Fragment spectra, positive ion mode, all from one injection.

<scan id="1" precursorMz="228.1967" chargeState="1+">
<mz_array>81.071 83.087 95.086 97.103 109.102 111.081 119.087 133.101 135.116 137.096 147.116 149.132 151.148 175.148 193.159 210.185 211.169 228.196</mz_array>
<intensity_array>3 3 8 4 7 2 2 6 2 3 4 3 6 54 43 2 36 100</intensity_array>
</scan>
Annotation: Composition C13H26NO2+; not identified further. Retention 1045 s.
Annotated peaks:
81.071 C6H9+ (loss of C7H17NO2)
83.087 C6H11+ (loss of C7H15NO2)
95.086 C7H11+ (loss of C6H15NO2)
97.103 C7H13+ (loss of C6H13NO2)
109.102 C8H13+ (loss of C5H13NO2)
119.087 C9H11+ (loss of C4H15NO2)
133.101 C10H13+ (loss of C3H13NO2)
147.116 C11H15+ (loss of C2H11NO2)
149.132 C11H17+ (loss of C2H9NO2)
151.148 C11H19+ (loss of C2H7NO2)
175.148 C13H19+ (loss of 2 H2O + NH3)
193.159 C13H21O+ (loss of H2O + NH3)
211.169 C13H23O2+ (loss of NH3)
228.196 C13H26NO2+ precursor

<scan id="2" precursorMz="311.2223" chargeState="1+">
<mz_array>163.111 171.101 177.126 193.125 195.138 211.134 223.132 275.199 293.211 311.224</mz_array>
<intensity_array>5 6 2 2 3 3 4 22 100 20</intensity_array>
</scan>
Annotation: Composition C18H31O4+; not identified further. Retention 1045 s.
Annotated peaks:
163.111 C11H15O+ (loss of C7H16O3)
171.101 C9H15O3+ (loss of C9H16O)
275.199 C18H27O2+ (loss of 2 H2O)
293.211 C18H29O3+ (loss of H2O)
311.224 C18H31O4+ precursor

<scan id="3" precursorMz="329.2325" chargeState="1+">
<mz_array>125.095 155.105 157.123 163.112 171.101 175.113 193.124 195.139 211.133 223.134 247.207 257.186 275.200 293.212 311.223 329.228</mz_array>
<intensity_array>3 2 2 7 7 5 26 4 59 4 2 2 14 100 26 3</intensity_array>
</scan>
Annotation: Likely formula C18H32O5 ([M+H]+, ion C18H33O5+). Retention 1045 s.
Annotated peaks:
163.112 C11H15O+ (loss of C7H18O4)
171.101 C9H15O3+ (loss of C9H18O2)
175.113 C12H15O+ (loss of C6H18O4)
195.139 C12H19O2+ (loss of C6H14O3)
211.133 C12H19O3+ (loss of C6H14O2)
275.200 C18H27O2+ (loss of 3 H2O)
293.212 C18H29O3+ (loss of 2 H2O)
311.223 C18H31O4+ (loss of H2O)

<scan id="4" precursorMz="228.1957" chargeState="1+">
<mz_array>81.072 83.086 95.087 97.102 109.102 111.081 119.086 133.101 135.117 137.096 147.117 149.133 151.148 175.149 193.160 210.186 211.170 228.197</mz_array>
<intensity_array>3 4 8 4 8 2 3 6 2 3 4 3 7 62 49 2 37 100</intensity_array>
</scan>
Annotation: Composition C13H26NO2+; not identified further. Retention 1048 s.
Annotated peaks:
81.072 C6H9+ (loss of C7H17NO2)
83.086 C6H11+ (loss of C7H15NO2)
95.087 C7H11+ (loss of C6H15NO2)
97.102 C7H13+ (loss of C6H13NO2)
109.102 C8H13+ (loss of C5H13NO2)
119.086 C9H11+ (loss of C4H15NO2)
133.101 C10H13+ (loss of C3H13NO2)
147.117 C11H15+ (loss of C2H11NO2)
149.133 C11H17+ (loss of C2H9NO2)
151.148 C11H19+ (loss of C2H7NO2)
175.149 C13H19+ (loss of 2 H2O + NH3)
193.160 C13H21O+ (loss of H2O + NH3)
211.170 C13H23O2+ (loss of NH3)
228.197 C13H26NO2+ precursor

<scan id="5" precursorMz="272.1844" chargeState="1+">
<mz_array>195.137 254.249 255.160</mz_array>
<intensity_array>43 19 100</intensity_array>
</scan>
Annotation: Likely formula C14H22O4 ([M+NH4]+, ion C14H26NO4+). Retention 1050 s.
Annotated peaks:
195.137 C12H19O2+ (loss of C2H7NO2)
255.160 C14H23O4+ (loss of NH3)

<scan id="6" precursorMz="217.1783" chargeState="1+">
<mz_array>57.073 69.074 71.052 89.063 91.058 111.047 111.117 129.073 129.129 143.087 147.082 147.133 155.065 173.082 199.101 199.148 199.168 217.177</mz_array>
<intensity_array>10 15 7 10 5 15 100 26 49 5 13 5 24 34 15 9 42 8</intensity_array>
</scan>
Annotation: Likely formula C12H24O3 ([M+H]+, ion C12H25O3+). Retention 1052 s.
Annotated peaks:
111.117 C8H15+ (loss of C4H10O3)
129.129 C8H17O+ (loss of C4H8O2)
199.168 C12H23O2+ (loss of H2O)
Chance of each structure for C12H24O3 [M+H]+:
CC(C)C(=O)OCC(C)(C)C(O)C(C)C (0.20)
3-hydroxy-2,4,4-trimethylpentyl 2-methylpropanoate, CC(C)C(=O)OCC(C)C(O)C(C)(C)C (0.03)
Propanoic acid, 2-methyl-, 2-ethyl-3-hydroxyhexyl ester, CCCC(O)C(CC)COC(=O)C(C)C (0.03)
not listed (0.74)

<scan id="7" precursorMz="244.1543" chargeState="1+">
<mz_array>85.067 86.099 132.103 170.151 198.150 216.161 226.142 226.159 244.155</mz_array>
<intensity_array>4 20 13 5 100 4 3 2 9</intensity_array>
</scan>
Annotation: Composition C12H22NO4+; not identified further. Likely class: Carboxylic acids and derivatives. Retention 1062 s.
Annotated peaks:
132.103 C6H14NO2+ (loss of C6H8O2)
198.150 C11H20NO2+ (loss of CH2O2)
216.161 C11H22NO3+ (loss of CO)
244.155 C12H22NO4+ precursor

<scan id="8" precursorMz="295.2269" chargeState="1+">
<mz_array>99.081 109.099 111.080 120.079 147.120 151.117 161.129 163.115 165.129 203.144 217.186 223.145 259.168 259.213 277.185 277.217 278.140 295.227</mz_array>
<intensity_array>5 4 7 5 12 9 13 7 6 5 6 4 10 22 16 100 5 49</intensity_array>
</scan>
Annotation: Composition C18H31O3+; not identified further. Likely class: Fatty Acyls. Retention 1084 s.
Annotated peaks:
99.081 C6H11O+ (loss of C12H20O2)
111.080 C7H11O+ (loss of C11H20O2)
165.129 C11H17O+ (loss of C7H14O2)
277.217 C18H29O2+ (loss of H2O)
295.227 C18H31O3+ precursor

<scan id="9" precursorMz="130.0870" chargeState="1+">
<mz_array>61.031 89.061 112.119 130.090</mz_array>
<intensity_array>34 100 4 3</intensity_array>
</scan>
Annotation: Composition C6H12NO2+; not identified further. Retention 1088 s.
Annotated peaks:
89.061 C4H9O2+ (loss of C2H3N)

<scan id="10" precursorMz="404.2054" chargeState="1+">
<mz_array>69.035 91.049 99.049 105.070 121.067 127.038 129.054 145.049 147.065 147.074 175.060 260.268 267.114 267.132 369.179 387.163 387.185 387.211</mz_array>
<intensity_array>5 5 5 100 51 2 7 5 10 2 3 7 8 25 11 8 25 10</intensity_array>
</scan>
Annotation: Likely formula C22H26O6 ([M+NH4]+, ion C22H30NO6+). Retention 1093 s.
Annotated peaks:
69.035 C4H5O+
105.070 C8H9+
121.067 C8H9O+
129.054 C6H9O3+
145.049 C6H9O4+
147.065 C6H11O4+
387.185 C22H27O6+ (loss of NH3)
Chance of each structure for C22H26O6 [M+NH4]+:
Cc1ccc(C2OC3COC(c4ccc(C)cc4)OC3C(C(O)CO)O2)cc1 (0.13)
Cc1ccc(C2OCC(C(O)C(O)C3COC(c4ccc(C)cc4)O3)O2)cc1 (0.04)
not listed (0.83)

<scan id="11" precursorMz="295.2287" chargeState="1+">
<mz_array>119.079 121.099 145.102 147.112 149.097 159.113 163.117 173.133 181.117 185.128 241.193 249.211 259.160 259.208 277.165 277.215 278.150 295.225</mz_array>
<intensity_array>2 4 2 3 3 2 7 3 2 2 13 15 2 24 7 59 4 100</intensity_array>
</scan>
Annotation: Likely formula C18H30O3 ([M+H]+, ion C18H31O3+). Retention 1096 s.
Annotated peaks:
149.097 C10H13O+ (loss of C8H18O2)
259.208 C18H27O+ (loss of 2 H2O)
277.215 C18H29O2+ (loss of H2O)
295.225 C18H31O3+ precursor

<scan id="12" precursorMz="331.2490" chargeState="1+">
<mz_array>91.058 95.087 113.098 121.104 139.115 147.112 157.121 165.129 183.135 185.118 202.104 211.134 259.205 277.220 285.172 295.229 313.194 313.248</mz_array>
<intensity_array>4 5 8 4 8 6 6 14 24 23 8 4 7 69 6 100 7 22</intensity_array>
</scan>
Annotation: Likely formula C18H34O5 ([M+H]+, ion C18H35O5+). Retention 1096 s.
Annotated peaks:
95.087 C7H11+
113.098 C7H13O+
165.129 C11H17O+ (loss of C7H18O4)
185.118 C10H17O3+ (loss of C8H18O2)
259.205 C18H27O+ (loss of H8O4)
277.220 C18H29O2+ (loss of 3 H2O)
295.229 C18H31O3+ (loss of 2 H2O)

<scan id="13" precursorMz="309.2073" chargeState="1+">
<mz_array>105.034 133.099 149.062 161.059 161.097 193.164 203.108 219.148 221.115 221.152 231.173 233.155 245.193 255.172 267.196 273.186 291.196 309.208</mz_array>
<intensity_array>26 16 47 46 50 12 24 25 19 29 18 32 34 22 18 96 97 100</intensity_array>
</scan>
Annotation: Tentative composition C18H29O4+. Retention 1098 s.
Annotated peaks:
105.034 C7H5O+
149.062 C9H9O2+ (loss of C9H20O2)
161.059 C10H9O2+ (loss of C8H20O2)
161.097 C11H13O+ (loss of C7H16O3)
231.173 C16H23O+ (loss of C2H6O3)
233.155 C15H21O2+ (loss of C3H8O2)
245.193 C17H25O+ (loss of CH2O2 + H2O)
267.196 C16H27O3+ (loss of C2H2O)
273.186 C18H25O2+ (loss of 2 H2O)
291.196 C18H27O3+ (loss of H2O)
309.208 C18H29O4+ precursor

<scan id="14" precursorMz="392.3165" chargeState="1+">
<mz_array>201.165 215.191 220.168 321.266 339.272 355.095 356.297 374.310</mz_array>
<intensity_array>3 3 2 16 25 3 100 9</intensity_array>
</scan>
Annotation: Likely formula C24H41NO3 ([M+H]+, ion C24H42NO3+). Likely class: Steroids and steroid derivatives. Retention 1099 s.
Annotated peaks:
339.272 C24H35O+ (loss of 2 H2O + NH3)
356.297 C24H38NO+ (loss of 2 H2O)
374.310 C24H40NO2+ (loss of H2O)
Chance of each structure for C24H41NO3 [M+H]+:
CC(CCC(N)=O)C1CCC2C3CCC4CC(O)CCC4(C)C3CC(O)C12C (0.48)
CC(CCC(N)=O)C1CCC2C3C(O)CC4CC(O)CCC4(C)C3CCC12C (0.08)
not listed (0.44)

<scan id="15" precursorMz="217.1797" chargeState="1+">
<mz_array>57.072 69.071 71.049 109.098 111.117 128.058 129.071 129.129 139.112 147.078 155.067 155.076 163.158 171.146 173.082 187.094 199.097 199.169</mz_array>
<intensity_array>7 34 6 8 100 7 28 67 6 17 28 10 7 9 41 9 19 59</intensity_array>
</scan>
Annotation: Likely formula C12H24O3 ([M+H]+, ion C12H25O3+). Retention 1100 s.
Annotated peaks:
69.071 C5H9+ (loss of C7H16O3)
71.049 C4H7O+ (loss of C8H18O2)
111.117 C8H15+ (loss of C4H10O3)
129.129 C8H17O+ (loss of C4H8O2)
139.112 C9H15O+ (loss of C3H10O2)
199.169 C12H23O2+ (loss of H2O)
Chance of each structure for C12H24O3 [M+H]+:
CC(C)C(=O)OCC(C)(C)C(O)C(C)C (0.19)
3-hydroxy-2,4,4-trimethylpentyl 2-methylpropanoate, CC(C)C(=O)OCC(C)C(O)C(C)(C)C (0.03)
Propanoic acid, 2-methyl-, 2-ethyl-3-hydroxyhexyl ester, CCCC(O)C(CC)COC(=O)C(C)C (0.03)
not listed (0.75)

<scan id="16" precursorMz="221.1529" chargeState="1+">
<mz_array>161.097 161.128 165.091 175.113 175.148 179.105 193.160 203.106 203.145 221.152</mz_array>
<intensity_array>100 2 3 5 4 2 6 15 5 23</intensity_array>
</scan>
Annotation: Composition C14H21O2+; not identified further. Retention 1100 s.
Annotated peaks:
161.097 C11H13O+ (loss of C3H8O)
175.113 C12H15O+ (loss of C2H6O)
193.160 C13H21O+ (loss of CO)
203.145 C14H19O+ (loss of H2O)

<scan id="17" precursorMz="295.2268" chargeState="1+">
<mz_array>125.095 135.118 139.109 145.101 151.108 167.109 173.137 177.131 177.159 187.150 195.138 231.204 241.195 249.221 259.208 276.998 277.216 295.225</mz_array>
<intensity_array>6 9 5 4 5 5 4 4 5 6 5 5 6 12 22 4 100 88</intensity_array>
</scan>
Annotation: Composition C18H31O3+; not identified further. Retention 1108 s.
Annotated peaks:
125.095 C8H13O+ (loss of C10H18O2)
135.118 C10H15+ (loss of C8H16O3)
145.101 C11H13+ (loss of C7H18O3)
167.109 C10H15O2+ (loss of C8H16O)
195.138 C12H19O2+ (loss of C6H12O)
241.195 C18H25+ (loss of 3 H2O)
249.221 C17H29O+ (loss of CH2O2)
259.208 C18H27O+ (loss of 2 H2O)
277.216 C18H29O2+ (loss of H2O)
295.225 C18H31O3+ precursor

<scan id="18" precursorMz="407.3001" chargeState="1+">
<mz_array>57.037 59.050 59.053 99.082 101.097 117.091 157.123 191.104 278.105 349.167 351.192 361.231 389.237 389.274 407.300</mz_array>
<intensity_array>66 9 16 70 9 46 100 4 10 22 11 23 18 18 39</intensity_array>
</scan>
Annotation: Composition C21H43O7+; not identified further. This ion alone may not settle the call. Retention 1118 s.
Annotated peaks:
59.050 C3H7O+
99.082 C6H11O+
101.097 C6H13O+
117.091 C6H13O2+
157.123 C9H17O2+
407.300 C21H43O7+ precursor

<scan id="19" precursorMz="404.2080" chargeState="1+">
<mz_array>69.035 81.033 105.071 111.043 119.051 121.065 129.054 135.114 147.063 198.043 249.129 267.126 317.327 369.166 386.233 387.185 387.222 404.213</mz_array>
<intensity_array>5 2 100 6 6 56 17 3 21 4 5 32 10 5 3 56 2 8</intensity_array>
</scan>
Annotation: Composition C22H30NO6+; not identified further. Retention 1123 s.
Annotated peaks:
69.035 C4H5O+
105.071 C8H9+
111.043 C6H7O2+
119.051 C8H7O+
121.065 C8H9O+
129.054 C6H9O3+
387.185 C22H27O6+ (loss of NH3)
404.213 C22H30NO6+ precursor

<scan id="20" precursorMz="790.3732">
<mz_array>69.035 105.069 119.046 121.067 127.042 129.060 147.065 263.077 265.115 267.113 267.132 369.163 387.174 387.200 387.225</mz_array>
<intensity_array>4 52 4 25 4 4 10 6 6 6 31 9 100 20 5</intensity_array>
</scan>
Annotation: Unassigned. Retention 1130 s.

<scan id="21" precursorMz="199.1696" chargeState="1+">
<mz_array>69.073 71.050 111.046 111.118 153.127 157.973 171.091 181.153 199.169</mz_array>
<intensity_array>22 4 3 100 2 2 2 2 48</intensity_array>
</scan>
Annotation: Composition C12H23O2+; not identified further. Retention 1144 s.
Annotated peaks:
111.118 C8H15+ (loss of C4H8O2)
199.169 C12H23O2+ precursor

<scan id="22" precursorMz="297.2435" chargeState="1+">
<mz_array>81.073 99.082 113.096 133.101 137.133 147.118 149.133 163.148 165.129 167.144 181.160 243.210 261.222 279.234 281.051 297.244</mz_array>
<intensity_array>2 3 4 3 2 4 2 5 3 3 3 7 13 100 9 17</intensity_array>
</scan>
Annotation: Composition C18H33O3+; not identified further. Retention 1147 s.
Annotated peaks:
113.096 C7H13O+ (loss of C11H20O2)
147.118 C11H15+ (loss of C7H18O3)
163.148 C12H19+ (loss of C6H14O3)
243.210 C18H27+ (loss of 3 H2O)
261.222 C18H29O+ (loss of 2 H2O)
279.234 C18H31O2+ (loss of H2O)
297.244 C18H33O3+ precursor

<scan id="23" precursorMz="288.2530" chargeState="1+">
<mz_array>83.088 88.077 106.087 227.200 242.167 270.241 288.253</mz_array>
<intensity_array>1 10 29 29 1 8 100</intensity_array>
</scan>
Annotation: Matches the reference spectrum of Lauryl diethanolamide. Formula C16H33NO3, ion [M+H]+, structure CCCCCCCCCCCC(=O)N(CCO)CCO. Branching and double-bond position are not determined by this spectrum. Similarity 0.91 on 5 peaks. Retention 1154 s.
Annotated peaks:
88.077 C4H10NO+
106.087 C4H12NO2+ (loss of C12H22O)
227.200 C14H27O2+ (loss of C2H7NO)
270.241 C16H32NO2+ (loss of H2O)
288.253 C16H34NO3+ precursor

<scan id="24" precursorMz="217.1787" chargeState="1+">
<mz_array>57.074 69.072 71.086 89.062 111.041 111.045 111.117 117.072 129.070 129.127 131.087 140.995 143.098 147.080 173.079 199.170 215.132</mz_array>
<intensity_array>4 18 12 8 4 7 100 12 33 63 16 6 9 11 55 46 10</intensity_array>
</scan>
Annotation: Likely formula C12H24O3 ([M+H]+, ion C12H25O3+). Retention 1160 s.
Annotated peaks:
71.086 C5H11+ (loss of C7H14O3)
111.117 C8H15+ (loss of C4H10O3)
129.127 C8H17O+ (loss of C4H8O2)
199.170 C12H23O2+ (loss of H2O)
Chance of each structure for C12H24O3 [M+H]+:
CC(C)C(=O)OCC(C)(C)C(O)C(C)C (0.19)
3-hydroxy-2,4,4-trimethylpentyl 2-methylpropanoate, CC(C)C(=O)OCC(C)C(O)C(C)(C)C (0.03)
Propanoic acid, 2-methyl-, 2-ethyl-3-hydroxyhexyl ester, CCCC(O)C(CC)COC(=O)C(C)C (0.03)
not listed (0.75)

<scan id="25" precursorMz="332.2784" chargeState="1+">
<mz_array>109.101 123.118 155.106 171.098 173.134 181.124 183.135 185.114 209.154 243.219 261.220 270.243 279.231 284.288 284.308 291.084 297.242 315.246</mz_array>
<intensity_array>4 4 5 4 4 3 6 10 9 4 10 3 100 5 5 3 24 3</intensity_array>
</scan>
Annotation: Likely formula C18H34O4 ([M+NH4]+, ion C18H38NO4+). Retention 1160 s.
Annotated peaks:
109.101 C8H13+
123.118 C9H15+
261.220 C18H29O+ (loss of H9NO3)
279.231 C18H31O2+ (loss of 2 H2O + NH3)
297.242 C18H33O3+ (loss of H2O + NH3)

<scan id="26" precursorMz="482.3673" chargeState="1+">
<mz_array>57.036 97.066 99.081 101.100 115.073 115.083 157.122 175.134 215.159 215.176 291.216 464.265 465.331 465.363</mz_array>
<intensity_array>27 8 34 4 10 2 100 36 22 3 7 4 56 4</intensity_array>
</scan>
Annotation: Likely formula C24H48O8 ([M+NH4]+, ion C24H52NO8+). Retention 1167 s.
Annotated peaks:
97.066 C6H9O+
99.081 C6H11O+
157.122 C9H17O2+
175.134 C9H19O3+
291.216 C15H31O5+ (loss of C9H21NO3)
Chance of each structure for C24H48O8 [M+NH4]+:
C=CCOCC(C)OCC(C)OCC(C)OCC(C)OCC(C)OCC(C)OCC(C)O (in silico) (0.17)
C=CCOC(C)COC(C)COC(C)COC(C)COC(C)COC(C)COC(C)CO (in silico) (0.03)
not listed (0.80)

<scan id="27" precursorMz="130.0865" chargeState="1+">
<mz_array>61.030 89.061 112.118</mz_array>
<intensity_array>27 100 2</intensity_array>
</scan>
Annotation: Composition C6H12NO2+; not identified further. Retention 1174 s.
Annotated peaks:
89.061 C4H9O2+ (loss of C2H3N)

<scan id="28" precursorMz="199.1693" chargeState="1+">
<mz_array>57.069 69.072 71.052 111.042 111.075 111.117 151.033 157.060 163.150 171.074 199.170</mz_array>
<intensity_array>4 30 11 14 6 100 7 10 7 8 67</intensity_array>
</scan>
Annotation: Composition C12H23O2+; not identified further. Retention 1174 s.
Annotated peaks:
57.069 C4H9+ (loss of C8H14O2)
69.072 C5H9+ (loss of C7H14O2)
111.117 C8H15+ (loss of C4H8O2)
163.150 C12H19+ (loss of 2 H2O)
199.170 C12H23O2+ precursor

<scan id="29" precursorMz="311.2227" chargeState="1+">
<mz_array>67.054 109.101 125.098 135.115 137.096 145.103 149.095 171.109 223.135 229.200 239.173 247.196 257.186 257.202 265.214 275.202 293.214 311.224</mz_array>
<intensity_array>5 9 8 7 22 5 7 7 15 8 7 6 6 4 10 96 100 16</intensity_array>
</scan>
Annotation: Composition C18H31O4+; not identified further. Retention 1176 s.
Annotated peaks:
67.054 C5H7+
109.101 C8H13+
125.098 C8H13O+ (loss of C10H18O3)
137.096 C9H13O+ (loss of C9H18O3)
145.103 C11H13+ (loss of C7H18O4)
149.095 C10H13O+ (loss of C8H18O3)
223.135 C13H19O3+ (loss of C5H12O)
275.202 C18H27O2+ (loss of 2 H2O)
293.214 C18H29O3+ (loss of H2O)
311.224 C18H31O4+ precursor

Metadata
Instrument: TripleTOF 5600
Sample: run type: pooled QC; method: TripleTOF 5600+ positive, Phenyl-Hexyl nanoLC
Data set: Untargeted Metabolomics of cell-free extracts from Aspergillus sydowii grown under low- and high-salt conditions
